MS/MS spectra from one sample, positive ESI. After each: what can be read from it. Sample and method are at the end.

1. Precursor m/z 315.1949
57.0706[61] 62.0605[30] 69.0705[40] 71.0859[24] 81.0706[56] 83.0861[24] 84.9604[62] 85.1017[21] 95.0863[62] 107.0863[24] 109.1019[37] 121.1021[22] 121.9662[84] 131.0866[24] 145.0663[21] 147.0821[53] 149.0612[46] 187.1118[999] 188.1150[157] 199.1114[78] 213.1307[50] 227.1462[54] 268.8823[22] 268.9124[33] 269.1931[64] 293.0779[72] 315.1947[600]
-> [M+H]+ of C20H26O3. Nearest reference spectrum 1,4a-dimethyl-9-oxo-7-propan-2-yl-3,4,10,10a-tetrahydro-2H-phenanthrene-1-carboxylic acid, CC(C)c1ccc2c(c1)C(=O)CC1C(C)(C(=O)O)CCCC21C; the fit is partial, so an isomer is as likely. (Lipids and lipid-like molecules > Prenol lipids). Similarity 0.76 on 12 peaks. tR 5.0 min.
Peaks:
m/z 107.0863 C8H11+
m/z 131.0866 C10H11+
m/z 145.0663 C10H9O+
m/z 147.0821 C10H11O+
m/z 187.1118 C13H15O+
m/z 199.1114 C14H15O+
m/z 315.1947 precursor

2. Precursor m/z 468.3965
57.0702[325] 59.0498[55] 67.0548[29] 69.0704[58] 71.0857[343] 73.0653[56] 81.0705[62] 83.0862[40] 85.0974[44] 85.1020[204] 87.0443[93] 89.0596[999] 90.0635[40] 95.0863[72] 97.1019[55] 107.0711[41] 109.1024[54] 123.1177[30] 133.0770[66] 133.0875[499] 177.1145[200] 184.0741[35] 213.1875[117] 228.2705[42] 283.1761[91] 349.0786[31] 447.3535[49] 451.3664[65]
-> Tentative: *NCCc1ncc[nH]1 with * = one 23:1 acyl chain (C28H51N3O, [M+Na]+). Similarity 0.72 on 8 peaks. tR 5.2 min.
Peaks:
m/z 57.0702 C4H9+
m/z 71.0857 C5H11+
m/z 73.0653 C4H9O+
m/z 85.1020 C6H13+

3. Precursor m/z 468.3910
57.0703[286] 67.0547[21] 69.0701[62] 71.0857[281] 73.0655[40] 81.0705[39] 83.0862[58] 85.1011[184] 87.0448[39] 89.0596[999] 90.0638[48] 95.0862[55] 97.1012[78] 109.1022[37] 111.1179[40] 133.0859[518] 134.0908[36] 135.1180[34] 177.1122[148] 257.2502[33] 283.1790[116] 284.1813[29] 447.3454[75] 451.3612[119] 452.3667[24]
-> C28H51N3O, [M+Na]+: *NCCc1ncc[nH]1 with * = one 23:1 acyl chain or an isomer (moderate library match). Double-bond position and branching are not determined. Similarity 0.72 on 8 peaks. tR 5.4 min.
Peaks:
m/z 57.0703 C4H9+
m/z 71.0857 C5H11+
m/z 73.0655 C4H9O+
m/z 85.1011 C6H13+

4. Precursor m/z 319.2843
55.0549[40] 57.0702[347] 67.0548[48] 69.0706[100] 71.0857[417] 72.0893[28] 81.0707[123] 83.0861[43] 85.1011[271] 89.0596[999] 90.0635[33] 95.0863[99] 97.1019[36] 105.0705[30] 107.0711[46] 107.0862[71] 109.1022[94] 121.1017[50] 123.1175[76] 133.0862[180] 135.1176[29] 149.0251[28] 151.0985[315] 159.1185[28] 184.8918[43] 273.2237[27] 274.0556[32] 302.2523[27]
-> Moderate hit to Triethylene Glycol Monododecyl Ether, CCCCCCCCCCCCOCCOCCOCCO; C18H38O4 as [M+H]+. The formula is firmer than the structure. Chain, branch and double-bond positions are not determined. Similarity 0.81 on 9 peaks. tR 5.4 min.
Peaks:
m/z 57.0702 C4H9+
m/z 71.0857 C5H11+
m/z 85.1011 C6H13+
m/z 97.1019 C7H13+
m/z 107.0711 C4H11O3+

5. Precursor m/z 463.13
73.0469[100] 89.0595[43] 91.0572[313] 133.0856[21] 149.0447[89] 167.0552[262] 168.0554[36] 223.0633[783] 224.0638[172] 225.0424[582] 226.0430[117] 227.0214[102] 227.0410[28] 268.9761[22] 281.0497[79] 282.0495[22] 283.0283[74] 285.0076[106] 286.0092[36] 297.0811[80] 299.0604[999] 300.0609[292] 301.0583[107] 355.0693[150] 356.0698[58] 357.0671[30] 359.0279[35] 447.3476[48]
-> [M+H-2H2O]+ of C23H25F3N2O5S; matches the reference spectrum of CC1CN(c2ccc(OC(F)(F)F)cc2)CC(C)N1S(=O)(=O)c1cccc2c1CC(C(=O)O)C2. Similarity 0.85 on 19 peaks. tR 5.5 min.
Peaks:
m/z 91.0572 C4H11S+
m/z 359.0279 C17H9F2N2O3S+

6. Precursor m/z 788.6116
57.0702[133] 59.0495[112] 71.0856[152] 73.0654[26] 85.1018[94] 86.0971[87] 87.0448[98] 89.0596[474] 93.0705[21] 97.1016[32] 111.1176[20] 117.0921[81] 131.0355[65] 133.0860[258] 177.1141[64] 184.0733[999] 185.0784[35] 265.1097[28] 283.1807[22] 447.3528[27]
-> Fragments are those of a phosphatidylcholine. Mass fits PC 36:1, C44H86NO8P, as [M+H]+. tR 5.8 min.
Peaks:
m/z 57.0702 C4H9+
m/z 59.0495 C3H7O+
m/z 71.0856 C5H11+
m/z 85.1018 C6H13+
m/z 86.0971 C5H12N+
m/z 87.0448 C4H7O2+
m/z 117.0921 C6H13O2+
m/z 131.0355 C5H7O4+
m/z 184.0733 C5H15NO4P+

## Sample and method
Instrument: Q Exactive
Preparation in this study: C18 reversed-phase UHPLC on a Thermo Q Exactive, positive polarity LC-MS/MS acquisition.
Sample: run type: pooled QC; method: C18 RP-UHPLC, positive mode, Q Exactive
Data set: ONR HumanStudy
